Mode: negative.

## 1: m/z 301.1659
73.029 13
95.049 22
97.065 49
127.112 9 C8H15O-
141.091 27
153.091 10
171.102 11 C9H15O3-
185.082 9 C9H13O4-
221.155 11 C14H21O2- (loss of CH4O4)
239.165 18 C14H23O3- (loss of CH2O3)
265.145 19 C15H21O4- (loss of 2 H2O)
283.156 177 C15H23O5- (loss of H2O)
301.166 999 C15H25O6- (precursor)
Ion C15H25O6-, likely [M-H]- of C15H26O6; structure open. Elutes at 8.2 min.

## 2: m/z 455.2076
59.013 19
91.054 40
107.049 29
109.065 258
167.107 89 C10H15O2-
205.087 37 C12H13O3-
211.097 391 C11H15O4-
243.103 97 C15H15O3-
245.118 16 C15H17O3-
297.150 32 C19H21O3-
341.140 22 C20H21O5-
353.177 16 C22H25O4-
455.208 999 C26H31O7- (precursor)
Ion formula C26H31O7-; adduct and structure open. Elutes at 3.0 min.

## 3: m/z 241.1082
59.013 136
73.028 23
83.049 37
179.108 43 C11H15O2- (loss of CH2O3)
181.087 514 C10H13O3- (loss of C2H4O2)
197.118 27 C11H17O3- (loss of CO2)
223.097 45 C12H15O4- (loss of H2O)
241.108 999 C12H17O5- (precursor)
Ion formula C12H17O5-; adduct and structure open. Elutes at 8.3 min.

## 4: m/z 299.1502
95.049 26
97.065 34
171.102 28 C9H15O3-
193.159 29
219.139 39 C14H19O2- (loss of CH4O4)
237.150 155 C14H21O3- (loss of CH2O3)
281.140 375 C15H21O5- (loss of H2O)
299.151 999 C15H23O6- (precursor)
Ion C15H23O6-, likely [M-H]- of C15H24O6; structure open. Elutes at 6.8 min.
Candidates for C15H24O6 [M-H]-, with the chance of each: 3-[3,5-bis(2-carboxyethyl)cyclohexyl]propanoic acid, O=C(O)CCC1CC(CCC(=O)O)CC(CCC(=O)O)C1 0.07; CC(O)C1CC(=O)C(CCCCCCC(=O)O)C1C(=O)O 0.04; something else 0.89

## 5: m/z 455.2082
59.013 24
91.054 39
107.049 26
109.065 296
167.107 44 C10H15O2-
211.098 523 C11H15O4-
243.103 98 C15H15O3-
297.150 31 C19H21O3-
341.140 30 C20H21O5-
455.208 999 C26H31O7- (precursor)
Ion C26H31O7-, likely [M-H]- of C26H32O7; structure open. Elutes at 3.0 min.

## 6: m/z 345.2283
309.207 24 C18H29O4- (loss of 2 H2O)
327.218 86 C18H31O5- (loss of H2O)
345.229 999 C18H33O6- (precursor)
Ion C18H33O6-, likely [M-H]- of C18H34O6; structure open. Class: Fatty Acyls. Elutes at 5.4 min.
Candidates for C18H34O6 [M-H]-, with the chance of each: Phloionic acid, O=C(O)CCCCCCCC(O)C(O)CCCCCCCC(=O)O 0.23; O=C(O)CCCCCCCCC(O)C(O)CCCCCCC(=O)O (in silico) 0.05; 13-(2,3-dihydroxycyclopentyl)-6,7-dihydroxytridecanoic acid, O=C(O)CCCCC(O)C(O)CCCCCCC1CCC(O)C1O 0.04; O=C(O)CCCCCCCCCC(O)C(O)CCCCCC(=O)O (in silico) 0.03; something else 0.65

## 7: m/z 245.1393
165.128 34 C11H17O- (loss of CH4O4)
171.102 64 C9H15O3- (loss of C3H6O2)
183.139 58 C11H19O2- (loss of CH2O3)
201.149 27 C11H21O3- (loss of CO2)
209.119 38 C12H17O3- (loss of 2 H2O)
215.129 27 C11H19O4- (loss of CH2O)
227.129 350 C12H19O4- (loss of H2O)
245.140 999 C12H21O5- (precursor)
Ion formula C12H21O5-; adduct and structure open. Elutes at 7.7 min.

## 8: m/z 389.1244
227.071 23 C14H11O3-
241.050 19 C14H9O4-
242.059 26 C14H10O4-•
253.087 28 C16H13O3-
269.083 122 C16H13O4-
270.090 35 C16H14O4-•
285.114 41 C17H17O4-
286.121 37 C17H18O4-•
300.374 22
318.112 18 C17H18O6-•
329.103 94 C18H17O6- (loss of C2H4O2)
330.114 25
371.115 26 C20H19O7- (loss of H2O)
389.125 999 C20H21O8- (precursor)
Ion formula C20H21O8-; adduct and structure open. Elutes at 12.9 min.

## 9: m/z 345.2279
265.219 5 C17H29O2- (loss of CH4O4)
309.208 24 C18H29O4- (loss of 2 H2O)
327.218 97 C18H31O5- (loss of H2O)
345.229 999 C18H33O6- (precursor)
Ion C18H33O6-, likely [M-H]- of C18H34O6; structure open. Class: Fatty Acyls. Elutes at 5.4 min.
Candidates for C18H34O6 [M-H]-, with the chance of each: Phloionic acid, O=C(O)CCCCCCCC(O)C(O)CCCCCCCC(=O)O 0.23; O=C(O)CCCCCCCCC(O)C(O)CCCCCCC(=O)O (in silico) 0.05; 13-(2,3-dihydroxycyclopentyl)-6,7-dihydroxytridecanoic acid, O=C(O)CCCCC(O)C(O)CCCCCCC1CCC(O)C1O 0.04; O=C(O)CCCCCCCCCC(O)C(O)CCCCCC(=O)O (in silico) 0.03; something else 0.65

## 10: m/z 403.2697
59.013 19
91.039 8
139.112 25 C9H15O-
157.123 46 C9H17O2-
171.102 106 C9H15O3-
211.134 35 C12H19O3-
229.145 39 C12H21O4-
285.172 10 C15H25O5-
293.213 34 C18H29O3-
303.182 62 C15H27O6-
311.223 42 C18H31O4- (loss of C3H8O3)
329.234 104 C18H33O5- (loss of C3H6O2)
385.259 13 C21H37O6- (loss of H2O)
403.271 999 C21H39O7- (precursor)
Ion formula C21H39O7-; adduct and structure open. Class: Fatty Acyls. Elutes at 3.3 min.

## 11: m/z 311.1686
79.956 29
119.049 60
183.012 403 C8H7O3S-
197.028 25 C9H9O3S-
311.169 999 C17H27O3S- (precursor)
Putatively C11-LAS (C17H28O3S, [M-H]-): c1(C(CCCC)CCCCCC)ccc(S(=O)(=O)O)cc1 Chain isomers are possible. (Benzenoids / Benzene and substituted derivatives). Elutes at 2.7 min.

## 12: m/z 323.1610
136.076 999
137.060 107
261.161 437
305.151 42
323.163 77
No confident match or formula. Elutes at 3.6 min.

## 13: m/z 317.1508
255.151 999 C16H19N2O- (loss of CH2O3)
317.147 61
Level 4: C17H22N2O4 | [M-H]-. Elutes at 3.2 min.

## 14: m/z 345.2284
77.000 5
132.974 5
155.094 7
159.065 6
247.207 5 C17H27O- (loss of CH6O5)
301.157 13
309.208 20 C18H29O4- (loss of 2 H2O)
327.219 94 C18H31O5- (loss of H2O)
345.229 999 C18H33O6- (precursor)
Ion C18H33O6-, likely [M-H]- of C18H34O6; structure open. Class: Fatty Acyls. Elutes at 5.3 min.
Candidates for C18H34O6 [M-H]-, with the chance of each: Phloionic acid, O=C(O)CCCCCCCC(O)C(O)CCCCCCCC(=O)O 0.23; O=C(O)CCCCCCCCC(O)C(O)CCCCCCC(=O)O (in silico) 0.05; 13-(2,3-dihydroxycyclopentyl)-6,7-dihydroxytridecanoic acid, O=C(O)CCCCC(O)C(O)CCCCCCC1CCC(O)C1O 0.04; O=C(O)CCCCCCCCCC(O)C(O)CCCCCC(=O)O (in silico) 0.03; something else 0.65

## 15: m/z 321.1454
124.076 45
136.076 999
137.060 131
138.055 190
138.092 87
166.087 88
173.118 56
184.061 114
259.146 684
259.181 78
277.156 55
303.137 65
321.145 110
Unassigned. Elutes at 3.9 min.

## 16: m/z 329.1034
106.042 71
121.029 86
241.124 668 C16H17O2- (loss of C2O4)
267.103 129 C17H15O3- (loss of CH2O3)
285.114 999 C17H17O4- (loss of CO2)
329.105 46 C18H17O6- (precursor)
Ion C18H17O6-, likely [M-H]- of C18H18O6; structure open. Elutes at 10.8 min.
Candidates for C18H18O6 [M-H]-, with the chance of each: O=C(O)c1c(O)cccc1CCCCc1cccc(O)c1C(=O)O (in silico) 0.11; O=C(O)c1ccc(O)cc1CCCCc1cc(O)ccc1C(=O)O 0.07; O=C(O)C(Cc1cccc(O)c1)C(Cc1cccc(O)c1)C(=O)O (in silico) 0.03; something else 0.79

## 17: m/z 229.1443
113.035 26
139.040 18
167.144 162 C11H19O- (loss of CH2O3)
211.134 208 C12H19O3- (loss of H2O)
229.145 999 C12H21O4- (precursor)
Ion C12H21O4-, likely [M-H]- of C12H22O4; structure open. Class: Fatty Acyls. Elutes at 5.5 min.
Candidates for C12H22O4 [M-H]-, with the chance of each: Dodecanedioic acid, O=C(O)CCCCCCCCCCC(=O)O 0.30; something else 0.70

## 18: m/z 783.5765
391.286 999 C24H39O4-
783.580 142 C48H79O8- (precursor)
Ion formula C48H79O8-; adduct and structure open. Class: Steroids and steroid derivatives. This ion alone may not settle the call. Elutes at 3.4 min.

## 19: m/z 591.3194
120.081 230
124.076 207 C5H8N4-•
134.097 51
243.151 58 C15H19N2O-
245.166 97 C15H21N2O-
253.171 57 C17H21N2-
257.166 283 C16H21N2O-
259.182 48 C16H23N2O-
289.156 172 C16H21N2O3-
291.172 136 C16H23N2O3-
378.256 124 C24H32N3O-
422.246 86 C25H32N3O3-
547.331 51 C32H43N4O4- (loss of CO2)
591.320 999 C33H43N4O6- (precursor)
Ion C33H43N4O6-, likely [M-H]- of C33H44N4O6; structure open. Class: Tetrapyrroles and derivatives. Elutes at 3.4 min.
Candidates for C33H44N4O6 [M-H]-, with the chance of each: Urobilinogen, CCC1=C(C)C(Cc2[nH]c(Cc3[nH]c(CC4NC(=O)C(C)=C4CC)c(C)c3CCC(=O)O)c(CCC(=O)O)c2C)NC1=O 0.43; CCC1=C(C)C(Cc2[nH]c(Cc3[nH]c(CC4NC(=O)C(CC)=C4C)c(C)c3CCC(=O)O)c(CCC(=O)O)c2C)NC1=O 0.06; something else 0.51

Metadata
Source: Homo sapiens
Acquired on: Thermo Q Exactive HF hybrid Orbitrap
Preparation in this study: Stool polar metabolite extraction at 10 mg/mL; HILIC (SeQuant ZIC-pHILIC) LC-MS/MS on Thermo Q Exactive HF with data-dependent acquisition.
This injection: material: feces; clinical group: not peanut allergic (tolerant); chromatography: HILIC; SeQuant ZIC-pHILIC (150 x 2.1 mm,5um); allergic infant: Tolerant 8 yrs
Title: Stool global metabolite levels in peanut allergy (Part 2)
